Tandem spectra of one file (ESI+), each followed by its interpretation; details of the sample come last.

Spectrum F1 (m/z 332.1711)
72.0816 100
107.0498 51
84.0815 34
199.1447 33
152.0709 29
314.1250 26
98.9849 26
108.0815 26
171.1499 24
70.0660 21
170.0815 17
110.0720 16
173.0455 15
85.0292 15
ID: Tentative composition C15H26NO7+. Retention time: 1.6 min.
Assigned peaks: m/z 70.0660 C4H8N+; m/z 72.0816 C4H10N+; m/z 84.0815 C5H10N+; m/z 85.0292 C4H5O2+; m/z 107.0498 C7H7O+; m/z 108.0815 C7H10N+; m/z 152.0709 C8H10NO2+ (C7H16O5 lost); m/z 170.0815 C8H12NO3+ (C7H14O4 lost); m/z 173.0455 C7H9O5+ (C8H17NO2 lost)

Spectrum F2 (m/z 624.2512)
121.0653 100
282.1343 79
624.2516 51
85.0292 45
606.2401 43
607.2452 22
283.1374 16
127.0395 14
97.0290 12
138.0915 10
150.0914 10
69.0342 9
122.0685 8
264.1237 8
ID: Ion C26H42NO16+, likely [M+H]+ of C26H41NO16; structure open. Likely class: Organooxygen compounds. Retention time: 1.4 min.
Assigned peaks: m/z 69.0342 C4H5O+; m/z 85.0292 C4H5O2+; m/z 97.0290 C5H5O2+; m/z 121.0653 C8H9O+; m/z 127.0395 C6H7O3+; m/z 138.0915 C8H12NO+; m/z 150.0914 C9H12NO+; m/z 264.1237 C14H18NO4+; m/z 282.1343 C14H20NO5+; m/z 624.2516 precursor

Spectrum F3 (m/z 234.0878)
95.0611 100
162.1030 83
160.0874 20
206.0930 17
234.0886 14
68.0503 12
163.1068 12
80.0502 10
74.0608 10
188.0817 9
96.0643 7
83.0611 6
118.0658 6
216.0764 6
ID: Ion C11H12N3O3+, likely [M+H]+ of C11H11N3O3; structure open. Retention time: 1.4 min.
Assigned peaks: m/z 68.0503 C4H6N+ (C7H6N2O3 lost); m/z 74.0608 C3H8NO+ (C8H4N2O2 lost); m/z 80.0502 C5H6N+ (C6H6N2O3 lost); m/z 83.0611 C4H7N2+ (C7H5NO3 lost); m/z 95.0611 C5H7N2+ (C6H5NO3 lost); m/z 118.0658 C8H8N+ (C3H4N2O3 lost); m/z 160.0874 C9H10N3+ (C2H2O3 lost); m/z 162.1030 C9H12N3+ (C2O3 lost); m/z 206.0930 C10H12N3O2+ (CO lost); m/z 234.0886 precursor
Chance of each structure for C11H11N3O3 [M+H]+: O=Cc1cccn1C(Cc1cnc[nH]1)C(=O)O (in silico) (0.13); none of these (0.87)

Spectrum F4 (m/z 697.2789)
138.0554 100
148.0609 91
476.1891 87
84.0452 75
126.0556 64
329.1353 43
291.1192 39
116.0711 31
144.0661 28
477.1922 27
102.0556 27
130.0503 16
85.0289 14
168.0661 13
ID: Ion C27H45N4O17+, likely [M+H]+ of C27H44N4O17; structure open. Retention time: 1.6 min.
Assigned peaks: m/z 84.0452 C4H6NO+; m/z 85.0289 C4H5O2+; m/z 102.0556 C4H8NO2+; m/z 116.0711 C5H10NO2+; m/z 126.0556 C6H8NO2+; m/z 130.0503 C5H8NO3+; m/z 138.0554 C7H8NO2+; m/z 144.0661 C6H10NO3+; m/z 148.0609 C5H10NO4+; m/z 168.0661 C8H10NO3+; m/z 329.1353 C14H21N2O7+; m/z 476.1891 C19H30N3O11+
Chance of each structure for C27H44N4O17 [M+H]+: (NAG)(NAM)-Ae, CC(=O)NC1C(OC2C(CO)OC(O)C(NC(C)=O)C2OC(C)C(=O)NC(C)C(=O)NC(CCC(=O)O)C(=O)O)OC(CO)C(O)C1O (0.46); none of these (0.54)

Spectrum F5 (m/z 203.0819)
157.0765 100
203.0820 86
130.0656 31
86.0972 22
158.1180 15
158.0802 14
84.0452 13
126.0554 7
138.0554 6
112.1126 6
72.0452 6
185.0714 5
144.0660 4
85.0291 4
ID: The ion is C11H11N2O2+. Retention time: 1.5 min.
Assigned peaks: m/z 72.0452 C3H6NO+ (C8H5NO lost); m/z 84.0452 C4H6NO+ (C7H5NO lost); m/z 85.0291 C4H5O2+ (C7H6N2 lost); m/z 126.0554 C6H8NO2+ (C5H3N lost); m/z 130.0656 C9H8N+ (C2H3NO2 lost); m/z 138.0554 C7H8NO2+ (C4H3N lost); m/z 157.0765 C10H9N2+ (CH2O2 lost); m/z 185.0714 C11H9N2O+ (H2O lost); m/z 203.0820 precursor

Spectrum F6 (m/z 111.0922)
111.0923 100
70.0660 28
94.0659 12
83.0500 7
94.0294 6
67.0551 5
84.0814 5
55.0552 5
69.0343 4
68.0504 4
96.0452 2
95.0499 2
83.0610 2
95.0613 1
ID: The ion is C6H11N2+. Retention time: 1.6 min.
Assigned peaks: m/z 55.0552 C4H7+ (C2H4N2 lost); m/z 67.0551 C5H7+ (CH4N2 lost); m/z 68.0504 C4H6N+ (C2H5N lost); m/z 70.0660 C4H8N+ (C2H3N lost); m/z 83.0610 C4H7N2+ (C2H4 lost); m/z 84.0814 C5H10N+ (HCN lost); m/z 94.0659 C6H8N+ (NH3 lost); m/z 111.0923 precursor

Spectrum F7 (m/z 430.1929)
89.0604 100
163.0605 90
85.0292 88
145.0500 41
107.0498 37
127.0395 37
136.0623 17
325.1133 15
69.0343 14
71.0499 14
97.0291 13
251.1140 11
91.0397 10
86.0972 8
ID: Ion C16H32NO12+, likely [M+NH4]+ of C16H28O12; structure open. Retention time: 1.5 min.
Assigned peaks: m/z 69.0343 C4H5O+; m/z 71.0499 C4H7O+; m/z 85.0292 C4H5O2+; m/z 89.0604 C4H9O2+; m/z 91.0397 C3H7O3+; m/z 97.0291 C5H5O2+; m/z 107.0498 C7H7O+; m/z 127.0395 C6H7O3+; m/z 145.0500 C6H9O4+; m/z 163.0605 C6H11O5+; m/z 251.1140 C10H19O7+ (C6H13NO5 lost)

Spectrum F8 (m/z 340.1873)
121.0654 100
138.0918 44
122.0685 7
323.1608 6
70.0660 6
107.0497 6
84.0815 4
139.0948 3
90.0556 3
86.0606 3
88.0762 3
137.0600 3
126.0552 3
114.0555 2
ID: The ion is C16H26N3O5+. Retention time: 1.3 min.
Assigned peaks: m/z 70.0660 C4H8N+; m/z 84.0815 C5H10N+; m/z 107.0497 C7H7O+; m/z 121.0654 C8H9O+; m/z 138.0918 C8H12NO+

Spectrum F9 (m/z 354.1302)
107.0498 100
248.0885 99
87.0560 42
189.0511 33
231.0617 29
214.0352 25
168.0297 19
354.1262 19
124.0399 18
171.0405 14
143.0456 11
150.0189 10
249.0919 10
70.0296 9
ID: Ion C15H20N3O7+, likely [M+H]+ of C15H19N3O7; structure open. Retention time: 1.6 min.
Assigned peaks: m/z 70.0296 C3H4NO+; m/z 87.0560 C3H7N2O+; m/z 107.0498 C7H7O+; m/z 124.0399 C6H6NO2+; m/z 143.0456 C5H7N2O3+; m/z 150.0189 C7H4NO3+; m/z 168.0297 C7H6NO4+ (C8H14N2O3 lost); m/z 171.0405 C6H7N2O4+ (C9H13NO3 lost); m/z 189.0511 C6H9N2O5+ (C9H11NO2 lost); m/z 214.0352 C8H8NO6+ (C7H12N2O lost); m/z 231.0617 C8H11N2O6+ (C7H9NO lost); m/z 248.0885 C8H14N3O6+ (C7H6O lost)

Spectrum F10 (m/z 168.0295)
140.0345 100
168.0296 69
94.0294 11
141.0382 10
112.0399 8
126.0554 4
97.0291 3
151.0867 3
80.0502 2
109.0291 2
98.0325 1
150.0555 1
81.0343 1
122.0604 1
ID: The ion is C7H6NO4+. Likely class: Pyridines and derivatives. Retention time: 1.5 min.
Assigned peaks: m/z 94.0294 C5H4NO+ (C2H2O3 lost); m/z 112.0399 C5H6NO2+ (C2O2 lost); m/z 140.0345 C6H6NO3+ (CO lost); m/z 168.0296 precursor

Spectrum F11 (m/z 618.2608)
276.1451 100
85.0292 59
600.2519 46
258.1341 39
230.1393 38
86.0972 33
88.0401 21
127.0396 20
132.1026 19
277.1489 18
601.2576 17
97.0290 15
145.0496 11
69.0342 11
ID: Ion C24H44NO17+, likely [M+H]+ of C24H43NO17; structure open. Retention time: 1.5 min.
Assigned peaks: m/z 69.0342 C4H5O+; m/z 85.0292 C4H5O2+; m/z 86.0972 C5H12N+; m/z 88.0401 C3H6NO2+; m/z 97.0290 C5H5O2+; m/z 127.0396 C6H7O3+; m/z 132.1026 C6H14NO2+; m/z 145.0496 C6H9O4+; m/z 230.1393 C11H20NO4+; m/z 258.1341 C12H20NO5+; m/z 276.1451 C12H22NO6+; m/z 600.2519 C24H42NO16+ (H2O lost)

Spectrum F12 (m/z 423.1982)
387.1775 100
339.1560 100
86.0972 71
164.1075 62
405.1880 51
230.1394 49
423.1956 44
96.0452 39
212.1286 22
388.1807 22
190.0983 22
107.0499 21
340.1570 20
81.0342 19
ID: Ion C17H31N2O10+, likely [M+H]+ of C17H30N2O10; structure open. Likely class: Carboxylic acids and derivatives. Retention time: 1.5 min.
Assigned peaks: m/z 81.0342 C5H5O+; m/z 86.0972 C5H12N+; m/z 96.0452 C5H6NO+; m/z 107.0499 C7H7O+; m/z 164.1075 C10H14NO+; m/z 212.1286 C11H18NO3+; m/z 230.1394 C11H20NO4+ (C6H11NO6 lost); m/z 339.1560 C16H23N2O6+ (CH8O4 lost); m/z 387.1775 C17H27N2O8+ (2 H2O lost); m/z 405.1880 C17H29N2O9+ (H2O lost); m/z 423.1956 precursor
Chance of each structure for C17H30N2O10 [M+H]+: N-Fructosyl isoleucylglutamate, CCC(C)C(NCC1(O)OCC(O)C(O)C1O)C(=O)NC(CCC(=O)O)C(=O)O (0.14); CC(C)CC(NCC(=O)C(O)C(O)C(O)CO)C(=O)NC(CCC(=O)O)C(=O)O (in silico) (0.10); none of these (0.76)

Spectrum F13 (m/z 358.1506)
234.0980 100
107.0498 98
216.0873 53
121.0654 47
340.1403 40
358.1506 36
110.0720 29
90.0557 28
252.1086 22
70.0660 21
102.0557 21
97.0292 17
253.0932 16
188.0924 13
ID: The ion is C16H24NO8+. Retention time: 1.5 min.
Assigned peaks: m/z 70.0660 C4H8N+; m/z 90.0557 C3H8NO2+; m/z 97.0292 C5H5O2+; m/z 102.0557 C4H8NO2+; m/z 107.0498 C7H7O+; m/z 121.0654 C8H9O+; m/z 188.0924 C8H14NO4+ (C8H10O4 lost); m/z 216.0873 C9H14NO5+ (C7H10O3 lost); m/z 234.0980 C9H16NO6+ (C7H8O2 lost); m/z 252.1086 C9H18NO7+ (C7H6O lost); m/z 253.0932 C9H17O8+ (C7H7N lost); m/z 340.1403 C16H22NO7+ (H2O lost); m/z 358.1506 precursor

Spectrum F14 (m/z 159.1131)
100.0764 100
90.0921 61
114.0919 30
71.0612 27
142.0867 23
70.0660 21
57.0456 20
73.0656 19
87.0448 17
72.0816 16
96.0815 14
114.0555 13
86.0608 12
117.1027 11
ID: Ion C7H15N2O2+, likely [M+H]+ of C7H14N2O2; structure open. Retention time: 1.3 min.
Assigned peaks: m/z 57.0456 C2H5N2+ (C5H10O2 lost); m/z 70.0660 C4H8N+ (C3H7NO2 lost); m/z 71.0612 C3H7N2+ (C4H8O2 lost); m/z 72.0816 C4H10N+ (C3H5NO2 lost); m/z 73.0656 C4H9O+ (C3H6N2O lost); m/z 86.0608 C4H8NO+ (C3H7NO lost); m/z 87.0448 C4H7O2+ (C3H8N2 lost); m/z 90.0921 C4H12NO+ (C3H3NO lost); m/z 96.0815 C6H10N+ (CH5NO2 lost); m/z 100.0764 C5H10NO+ (C2H5NO lost); m/z 114.0555 C5H8NO2+ (C2H7N lost); m/z 114.0919 C6H12NO+ (CH3NO lost); m/z 117.1027 C5H13N2O+ (C2H2O lost); m/z 142.0867 C7H12NO2+ (NH3 lost)

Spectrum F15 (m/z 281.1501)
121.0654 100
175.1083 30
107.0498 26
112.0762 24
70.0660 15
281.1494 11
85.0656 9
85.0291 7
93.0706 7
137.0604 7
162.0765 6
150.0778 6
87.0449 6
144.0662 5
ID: Ion C14H21N2O4+, likely [M+H]+ of C14H20N2O4; structure open. Retention time: 1.6 min.
Assigned peaks: m/z 70.0660 C4H8N+; m/z 85.0291 C4H5O2+ (C10H16N2O2 lost); m/z 85.0656 C5H9O+ (C9H12N2O3 lost); m/z 87.0449 C4H7O2+ (C10H14N2O2 lost); m/z 93.0706 C7H9+ (C7H12N2O4 lost); m/z 107.0498 C7H7O+ (C7H14N2O3 lost); m/z 112.0762 C6H10NO+ (C8H11NO3 lost); m/z 121.0654 C8H9O+ (C6H12N2O3 lost); m/z 137.0604 C8H9O2+ (C6H12N2O2 lost); m/z 144.0662 C6H10NO3+ (C8H11NO lost); m/z 150.0778 C5H12NO4+ (C9H9N lost); m/z 162.0765 C6H12NO4+ (C8H9N lost); m/z 175.1083 C7H15N2O3+ (C7H6O lost); m/z 281.1494 precursor

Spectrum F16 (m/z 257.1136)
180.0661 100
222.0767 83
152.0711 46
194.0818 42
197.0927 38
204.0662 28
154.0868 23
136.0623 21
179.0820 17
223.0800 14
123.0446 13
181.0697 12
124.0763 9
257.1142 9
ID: Ion C11H17N2O5+, likely [M+H]+ of C11H16N2O5; structure open. Retention time: 1.5 min.
Assigned peaks: m/z 123.0446 C7H7O2+ (C4H10N2O3 lost); m/z 124.0763 C7H10NO+ (C4H7NO4 lost); m/z 152.0711 C8H10NO2+ (C3H7NO3 lost); m/z 154.0868 C8H12NO2+ (C3H5NO3 lost); m/z 179.0820 C9H11N2O2+ (C2H6O3 lost); m/z 180.0661 C9H10NO3+ (C2H7NO2 lost); m/z 194.0818 C10H12NO3+ (CH5NO2 lost); m/z 197.0927 C9H13N2O3+ (C2H4O2 lost); m/z 204.0662 C11H10NO3+ (2 H2O + NH3 lost); m/z 222.0767 C11H12NO4+ (H2O + NH3 lost); m/z 257.1142 precursor

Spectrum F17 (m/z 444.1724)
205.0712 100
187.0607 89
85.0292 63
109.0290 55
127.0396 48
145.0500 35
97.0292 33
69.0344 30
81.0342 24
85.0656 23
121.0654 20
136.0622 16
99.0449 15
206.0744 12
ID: Ion C16H30NO13+, likely [M+NH4]+ of C16H26O13; structure open. Retention time: 1.5 min.
Assigned peaks: m/z 69.0344 C4H5O+; m/z 81.0342 C5H5O+; m/z 85.0292 C4H5O2+; m/z 85.0656 C5H9O+; m/z 97.0292 C5H5O2+; m/z 99.0449 C5H7O2+; m/z 109.0290 C6H5O2+; m/z 121.0654 C8H9O+; m/z 127.0396 C6H7O3+; m/z 145.0500 C6H9O4+; m/z 187.0607 C8H11O5+; m/z 205.0712 C8H13O6+
Chance of each structure for C16H26O13 [M+NH4]+: CC(=O)OCC1OC(OC2OC(COC(C)=O)C(O)C(O)C2O)C(O)C(O)C1O (0.10); CC(=O)OCC1OC(OC2C(COC(C)=O)OC(O)C(O)C2O)C(O)C(O)C1O (0.05); 6',6''-diacetyl-beta-sophorose, CC(=O)OCC1OC(OC2C(O)OC(COC(C)=O)C(O)C2O)C(O)C(O)C1O (0.04); none of these (0.81)

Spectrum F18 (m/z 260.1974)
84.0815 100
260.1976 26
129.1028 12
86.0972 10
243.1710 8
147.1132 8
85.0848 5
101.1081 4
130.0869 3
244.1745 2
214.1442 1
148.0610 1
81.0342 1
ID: [M+H]+, C12H25N3O3, CC(C)CC(NC(=O)C(N)CCCCN)C(=O)O, H-Lys-Leu-OH [level 2] No standard was run, so an isomer is possible. Compound class: Carboxylic acids and derivatives. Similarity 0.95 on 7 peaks. Retention time: 1.5 min.
Assigned peaks: m/z 84.0815 C5H10N+ (C7H16N2O3 lost); m/z 86.0972 C5H12N+ (C7H14N2O3 lost); m/z 101.1081 C5H13N2+ (C7H13NO3 lost); m/z 129.1028 C6H13N2O+ (C6H13NO2 lost); m/z 130.0869 C6H12NO2+ (C6H14N2O lost); m/z 147.1132 C6H15N2O2+ (C6H11NO lost); m/z 243.1710 C12H23N2O3+ (NH3 lost); m/z 260.1976 precursor

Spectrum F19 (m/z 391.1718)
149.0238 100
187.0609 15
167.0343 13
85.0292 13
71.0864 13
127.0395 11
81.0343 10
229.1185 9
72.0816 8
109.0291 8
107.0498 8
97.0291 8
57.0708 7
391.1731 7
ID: Precursor ion composition C16H27N2O9+; no structure assigned. Retention time: 1.6 min.
Assigned peaks: m/z 57.0708 C4H9+; m/z 71.0864 C5H11+; m/z 72.0816 C4H10N+; m/z 81.0343 C5H5O+; m/z 85.0292 C4H5O2+; m/z 97.0291 C5H5O2+; m/z 107.0498 C7H7O+; m/z 109.0291 C6H5O2+; m/z 127.0395 C6H7O3+; m/z 149.0238 C8H5O3+; m/z 167.0343 C8H7O4+; m/z 187.0609 C8H11O5+; m/z 391.1731 precursor

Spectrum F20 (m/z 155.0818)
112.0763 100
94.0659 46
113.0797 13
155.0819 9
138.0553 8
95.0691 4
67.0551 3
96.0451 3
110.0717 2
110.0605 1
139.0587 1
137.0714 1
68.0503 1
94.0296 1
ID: Ion C7H11N2O2+, likely [M+H]+ of C7H10N2O2; structure open. Retention time: 1.5 min.
Assigned peaks: m/z 94.0659 C6H8N+ (CH3NO2 lost); m/z 112.0763 C6H10NO+ (HNCO lost); m/z 138.0553 C7H8NO2+ (NH3 lost); m/z 155.0819 precursor

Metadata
Species: Cyrtopodium glutiniferum
MS platform: Q Exactive Plus
Preparation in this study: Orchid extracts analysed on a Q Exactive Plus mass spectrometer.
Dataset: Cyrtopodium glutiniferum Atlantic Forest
